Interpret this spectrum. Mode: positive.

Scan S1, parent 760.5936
184.0755 999 C5H15NO4P+
314.3089 109 C19H40NO2+
ID: C42H83NO8P+; most likely C42H82NO8P as [M+H]+. No structure assigned. Eluted at 3528 s.

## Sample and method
Species: Mus musculus
Acquired on: LTQ Orbitrap Velos
Study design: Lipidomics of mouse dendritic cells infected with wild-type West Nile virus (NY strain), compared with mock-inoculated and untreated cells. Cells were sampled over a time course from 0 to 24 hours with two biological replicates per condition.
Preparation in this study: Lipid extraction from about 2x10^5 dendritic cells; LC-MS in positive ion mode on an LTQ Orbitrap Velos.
Sample: method: lipidomics, positive mode, LTQ Orbitrap Velos; treatment: mock inoculum; time: 24 h; material: dendritic cells
Project: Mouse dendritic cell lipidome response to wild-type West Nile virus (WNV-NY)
Keywords: omics, proteomics, West Nile virus
